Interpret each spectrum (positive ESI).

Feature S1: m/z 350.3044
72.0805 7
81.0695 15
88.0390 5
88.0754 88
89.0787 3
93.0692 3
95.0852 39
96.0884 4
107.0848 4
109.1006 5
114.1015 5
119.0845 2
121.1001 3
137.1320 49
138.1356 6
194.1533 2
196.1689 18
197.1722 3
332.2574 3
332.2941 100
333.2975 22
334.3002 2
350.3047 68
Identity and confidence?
The ion is C22H40NO2+. RT = 8.3 min.
Peak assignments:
- 350.3047: precursor
- 332.2941: C22H38NO+ (H2O lost)
- 196.1689: C12H22NO+ (C10H18O lost)
- 109.1006: C8H13+
- 107.0848: C8H11+
- 95.0852: C7H11+
- 88.0754: C4H10NO+
- 88.0390: C3H6NO2+
- 81.0695: C6H9+
- 72.0805: C4H10N+

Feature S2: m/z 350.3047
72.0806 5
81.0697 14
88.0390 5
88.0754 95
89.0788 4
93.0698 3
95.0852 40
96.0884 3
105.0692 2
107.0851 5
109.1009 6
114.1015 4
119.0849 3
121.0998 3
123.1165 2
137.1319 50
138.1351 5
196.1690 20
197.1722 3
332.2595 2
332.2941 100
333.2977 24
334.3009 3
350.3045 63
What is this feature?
The ion is C22H40NO2+. RT = 8.3 min.
Peak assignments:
- 350.3045: precursor
- 332.2941: C22H38NO+ (H2O lost)
- 196.1690: C12H22NO+ (C10H18O lost)
- 109.1009: C8H13+
- 107.0851: C8H11+
- 95.0852: C7H11+
- 88.0754: C4H10NO+
- 88.0390: C3H6NO2+
- 81.0697: C6H9+
- 72.0806: C4H10N+

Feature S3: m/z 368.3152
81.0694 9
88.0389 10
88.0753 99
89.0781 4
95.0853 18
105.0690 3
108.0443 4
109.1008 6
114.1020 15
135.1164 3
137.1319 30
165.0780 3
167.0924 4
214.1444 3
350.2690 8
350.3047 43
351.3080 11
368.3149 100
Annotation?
Likely formula C22H41NO3 ([M+H]+, ion C22H42NO3+). RT = 8.3 min.
Peak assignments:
- 368.3149: precursor
- 350.3047: C22H40NO2+ (H2O lost)
- 109.1008: C8H13+
- 95.0853: C7H11+
- 88.0753: C4H10NO+
- 88.0389: C3H6NO2+
- 81.0694: C6H9+

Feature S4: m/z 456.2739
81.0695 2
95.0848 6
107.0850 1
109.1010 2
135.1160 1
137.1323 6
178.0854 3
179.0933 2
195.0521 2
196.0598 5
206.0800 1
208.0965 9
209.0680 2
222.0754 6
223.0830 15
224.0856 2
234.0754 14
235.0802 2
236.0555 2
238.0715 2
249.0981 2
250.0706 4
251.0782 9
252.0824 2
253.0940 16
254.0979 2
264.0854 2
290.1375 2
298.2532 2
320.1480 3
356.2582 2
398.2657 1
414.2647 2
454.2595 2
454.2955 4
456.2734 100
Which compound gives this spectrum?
The ion is C25H39NNaO5+. This ion alone may not settle the call. RT = 8.3 min.
Peak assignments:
- 456.2734: precursor
- 298.2532: C21H32N+ (C4H7NaO5 lost)
- 238.0715: C11H12NO5+
- 236.0555: C11H10NO5+
- 208.0965: C11H14NO3+
- 196.0598: C9H10NO4+
- 178.0854: C10H12NO2+
- 135.1160: C10H15+
- 109.1010: C8H13+
- 107.0850: C8H11+
- 95.0848: C7H11+
- 81.0695: C6H9+

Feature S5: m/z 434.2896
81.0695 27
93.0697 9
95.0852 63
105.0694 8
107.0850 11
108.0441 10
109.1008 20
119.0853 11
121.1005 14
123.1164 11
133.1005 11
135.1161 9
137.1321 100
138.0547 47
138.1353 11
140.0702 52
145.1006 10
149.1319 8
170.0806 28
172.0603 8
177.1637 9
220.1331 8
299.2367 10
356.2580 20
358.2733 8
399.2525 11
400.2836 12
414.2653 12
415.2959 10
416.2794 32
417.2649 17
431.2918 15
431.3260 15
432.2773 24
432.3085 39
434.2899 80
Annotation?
The ion is C25H40NO5+. RT = 8.3 min.
Peak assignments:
- 434.2899: precursor
- 417.2649: C25H37O5+ (NH3 lost)
- 416.2794: C25H38NO4+ (H2O lost)
- 399.2525: C25H35O4+ (H2O + NH3 lost)
- 358.2733: C23H36NO2+ (C2H4O3 lost)
- 356.2580: C23H34NO2+ (C2H6O3 lost)
- 299.2367: C21H31O+ (C4H9NO4 lost)
- 220.1331: C13H18NO2+
- 177.1637: C13H21+
- 172.0603: C7H10NO4+
- 170.0806: C8H12NO3+
- 149.1319: C11H17+
- 145.1006: C11H13+
- 140.0702: C7H10NO2+
- 138.0547: C7H8NO2+
- 135.1161: C10H15+
- 133.1005: C10H13+
- 119.0853: C9H11+
- 109.1008: C8H13+
- 108.0441: C6H6NO+
- 107.0850: C8H11+
- 105.0694: C8H9+
- 95.0852: C7H11+
- 93.0697: C7H9+
- 81.0695: C6H9+

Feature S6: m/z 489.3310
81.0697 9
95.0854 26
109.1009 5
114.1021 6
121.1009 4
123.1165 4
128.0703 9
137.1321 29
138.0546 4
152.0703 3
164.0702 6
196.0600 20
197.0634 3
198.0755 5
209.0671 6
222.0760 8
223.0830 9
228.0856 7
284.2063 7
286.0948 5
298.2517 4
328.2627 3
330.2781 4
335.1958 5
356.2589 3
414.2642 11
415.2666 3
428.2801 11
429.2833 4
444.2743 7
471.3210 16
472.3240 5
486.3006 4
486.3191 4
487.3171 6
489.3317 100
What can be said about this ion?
The ion is best explained as C28H45N2O5+. RT = 8.4 min.
Peak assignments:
- 489.3317: precursor
- 471.3210: C28H43N2O4+ (H2O lost)
- 444.2743: C26H38NO5+ (C2H7N lost)
- 428.2801: C26H38NO4+ (C2H7NO lost)
- 414.2642: C25H36NO4+ (C3H9NO lost)
- 356.2589: C23H34NO2+ (C5H11NO3 lost)
- 335.1958: C18H27N2O4+ (C10H18O lost)
- 330.2781: C22H36NO+ (C6H9NO4 lost)
- 328.2627: C22H34NO+ (C6H11NO4 lost)
- 298.2517: C21H32N+ (C7H13NO5 lost)
- 228.0856: C10H14NO5+
- 222.0760: C11H12NO4+
- 198.0755: C9H12NO4+
- 196.0600: C9H10NO4+
- 164.0702: C9H10NO2+
- 152.0703: C8H10NO2+
- 138.0546: C7H8NO2+
- 128.0703: C6H10NO2+
- 109.1009: C8H13+
- 95.0854: C7H11+
- 81.0697: C6H9+

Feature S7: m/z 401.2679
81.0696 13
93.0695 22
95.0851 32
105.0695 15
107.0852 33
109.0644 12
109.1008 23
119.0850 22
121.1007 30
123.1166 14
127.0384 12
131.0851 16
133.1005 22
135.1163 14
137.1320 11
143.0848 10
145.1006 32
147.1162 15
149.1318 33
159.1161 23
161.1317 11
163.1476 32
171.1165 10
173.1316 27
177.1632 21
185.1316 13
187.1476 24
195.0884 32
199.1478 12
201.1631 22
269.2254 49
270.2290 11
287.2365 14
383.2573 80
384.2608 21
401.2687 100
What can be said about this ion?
The ion is C25H37O4+. RT = 8.4 min.
Peak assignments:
- 401.2687: precursor
- 383.2573: C25H35O3+ (H2O lost)
- 287.2365: C20H31O+ (C5H6O3 lost)
- 269.2254: C20H29+ (C5H8O4 lost)
- 201.1631: C15H21+
- 199.1478: C15H19+
- 187.1476: C14H19+
- 185.1316: C14H17+
- 177.1632: C13H21+
- 173.1316: C13H17+
- 171.1165: C13H15+
- 163.1476: C12H19+
- 161.1317: C12H17+
- 159.1161: C12H15+
- 149.1318: C11H17+
- 147.1162: C11H15+
- 145.1006: C11H13+
- 143.0848: C11H11+
- 135.1163: C10H15+
- 133.1005: C10H13+
- 131.0851: C10H11+
- 127.0384: C6H7O3+
- 119.0850: C9H11+
- 109.1008: C8H13+
- 109.0644: C7H9O+
- 107.0852: C8H11+
- 105.0695: C8H9+
- 95.0851: C7H11+
- 93.0695: C7H9+
- 81.0696: C6H9+

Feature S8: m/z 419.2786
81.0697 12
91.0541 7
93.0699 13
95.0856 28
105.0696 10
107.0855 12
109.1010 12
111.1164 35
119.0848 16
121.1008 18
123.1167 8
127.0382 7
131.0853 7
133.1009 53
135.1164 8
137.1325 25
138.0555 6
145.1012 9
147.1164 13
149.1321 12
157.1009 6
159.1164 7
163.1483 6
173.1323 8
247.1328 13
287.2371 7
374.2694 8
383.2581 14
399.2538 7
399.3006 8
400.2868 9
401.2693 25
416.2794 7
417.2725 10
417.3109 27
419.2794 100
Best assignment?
The ion is C25H39O5+. RT = 8.5 min.
Peak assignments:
- 401.2693: C25H37O4+ (H2O lost)
- 383.2581: C25H35O3+ (2 H2O lost)
- 287.2371: C20H31O+ (C5H8O4 lost)
- 247.1328: C15H19O3+ (C10H20O2 lost)
- 173.1323: C13H17+
- 163.1483: C12H19+
- 159.1164: C12H15+
- 157.1009: C12H13+
- 149.1321: C11H17+
- 147.1164: C11H15+
- 145.1012: C11H13+
- 135.1164: C10H15+
- 133.1009: C10H13+
- 131.0853: C10H11+
- 127.0382: C6H7O3+
- 119.0848: C9H11+
- 111.1164: C8H15+
- 109.1010: C8H13+
- 107.0855: C8H11+
- 105.0696: C8H9+
- 95.0856: C7H11+
- 93.0699: C7H9+
- 91.0541: C7H7+
- 81.0697: C6H9+

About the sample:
Source: Dictyonella (sponge)
Study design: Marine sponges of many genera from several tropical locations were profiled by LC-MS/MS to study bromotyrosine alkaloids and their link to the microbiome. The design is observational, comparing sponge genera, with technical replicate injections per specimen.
Extract: dichloromethane-methanol (1:1)
Material: frozen sponge tissue
Method: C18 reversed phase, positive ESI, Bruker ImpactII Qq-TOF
Setting: Solomon Islands
Study: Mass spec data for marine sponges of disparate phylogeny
